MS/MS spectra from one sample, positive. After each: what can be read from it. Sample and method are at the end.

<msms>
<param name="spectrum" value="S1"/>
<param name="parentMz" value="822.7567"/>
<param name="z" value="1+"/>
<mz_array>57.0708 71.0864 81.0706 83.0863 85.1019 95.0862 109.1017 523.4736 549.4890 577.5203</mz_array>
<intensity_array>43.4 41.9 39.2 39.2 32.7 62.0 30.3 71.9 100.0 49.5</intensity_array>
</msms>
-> Lipid: TG 48:1 (C51H96O6, [M+NH4]+). tR 33.5 min. Energy setting: 27.5.
Fragment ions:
- m/z 57.0708 C4H9+
- m/z 71.0864 C5H11+
- m/z 81.0706 C6H9+
- m/z 83.0863 C6H11+
- m/z 85.1019 C6H13+
- m/z 95.0862 C7H11+
- m/z 109.1017 C8H13+
- m/z 523.4736 C33H63O4+
- m/z 549.4890 C35H65O4+
- m/z 577.5203 C37H69O4+

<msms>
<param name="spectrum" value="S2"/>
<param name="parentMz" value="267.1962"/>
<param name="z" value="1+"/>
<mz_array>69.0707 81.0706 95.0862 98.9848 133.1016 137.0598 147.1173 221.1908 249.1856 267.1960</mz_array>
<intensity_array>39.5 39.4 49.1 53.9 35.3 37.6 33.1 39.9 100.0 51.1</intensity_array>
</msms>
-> Composition C16H27O3+; not identified further. Confidence 0.98. tR 33.5 min. Energy setting: 27.5.
Fragment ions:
- m/z 69.0707 C5H9+ (C11H18O3 lost)
- m/z 81.0706 C6H9+ (C10H18O3 lost)
- m/z 95.0862 C7H11+ (C9H16O3 lost)
- m/z 133.1016 C10H13+ (C6H14O3 lost)
- m/z 137.0598 C8H9O2+ (C8H18O lost)
- m/z 147.1173 C11H15+ (C5H12O3 lost)
- m/z 221.1908 C15H25O+ (CH2O2 lost)
- m/z 249.1856 C16H25O2+ (H2O lost)
- m/z 267.1960 C16H27O3+ precursor

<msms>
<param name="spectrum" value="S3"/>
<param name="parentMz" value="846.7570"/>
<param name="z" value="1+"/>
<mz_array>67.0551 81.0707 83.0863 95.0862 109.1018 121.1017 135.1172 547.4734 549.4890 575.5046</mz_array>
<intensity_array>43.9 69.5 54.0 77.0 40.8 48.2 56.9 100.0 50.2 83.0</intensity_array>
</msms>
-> Lipid: TG 50:3 (C53H96O6, [M+NH4]+). Only the total of carbons and double bonds is known. tR 33.5 min. Energy setting: 27.5.
Fragment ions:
- m/z 67.0551 C5H7+
- m/z 81.0707 C6H9+
- m/z 83.0863 C6H11+
- m/z 95.0862 C7H11+
- m/z 109.1018 C8H13+
- m/z 547.4734 C35H63O4+
- m/z 549.4890 C35H65O4+
- m/z 575.5046 C37H67O4+

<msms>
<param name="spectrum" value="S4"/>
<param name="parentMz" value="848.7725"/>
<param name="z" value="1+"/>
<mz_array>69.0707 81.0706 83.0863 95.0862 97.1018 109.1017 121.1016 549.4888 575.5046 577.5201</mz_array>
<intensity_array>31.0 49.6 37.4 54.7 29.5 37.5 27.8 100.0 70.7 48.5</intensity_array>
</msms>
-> [M+NH4]+ of TG 50:2, C53H98O6 (rule-based lipid annotation). tR 33.5 min. Energy setting: 27.5.
Fragment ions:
- m/z 69.0707 C5H9+
- m/z 81.0706 C6H9+
- m/z 83.0863 C6H11+
- m/z 95.0862 C7H11+
- m/z 97.1018 C7H13+
- m/z 109.1017 C8H13+
- m/z 549.4888 C35H65O4+
- m/z 575.5046 C37H67O4+
- m/z 577.5201 C37H69O4+

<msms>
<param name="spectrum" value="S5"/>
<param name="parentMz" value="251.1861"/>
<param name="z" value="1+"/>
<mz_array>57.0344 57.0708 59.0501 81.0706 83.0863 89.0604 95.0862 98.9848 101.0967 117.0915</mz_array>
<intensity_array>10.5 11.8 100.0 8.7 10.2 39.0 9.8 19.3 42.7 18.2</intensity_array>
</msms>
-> Likely formula C12H26O5 ([M+H]+, ion C12H27O5+). Confidence 0.98. tR 33.5 min. Energy setting: 27.5.
Fragment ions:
- m/z 57.0344 C3H5O+ (C9H22O4 lost)
- m/z 57.0708 C4H9+ (C8H18O5 lost)
- m/z 59.0501 C3H7O+ (C9H20O4 lost)
- m/z 81.0706 C6H9+ (C6H18O5 lost)
- m/z 83.0863 C6H11+ (C6H16O5 lost)
- m/z 89.0604 C4H9O2+ (C8H18O3 lost)
- m/z 95.0862 C7H11+ (C5H16O5 lost)
- m/z 101.0967 C6H13O+ (C6H14O4 lost)
- m/z 117.0915 C6H13O2+ (C6H14O3 lost)

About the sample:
Sample origin: Homo sapiens
Mass spectrometer: Thermo Q Exactive Orbitrap
Study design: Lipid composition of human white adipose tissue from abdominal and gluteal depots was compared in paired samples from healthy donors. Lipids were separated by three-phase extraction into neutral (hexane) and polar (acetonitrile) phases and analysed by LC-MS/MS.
Material: adipose tissue
Clinical group: healthy
Extract: hexane phase (neutral lipids)
This injection: sample source: Gluteal WAT; chromatography: Reversed phase; Thermo Accucore C18 (150 x 2.1mm,2.6um)
Title: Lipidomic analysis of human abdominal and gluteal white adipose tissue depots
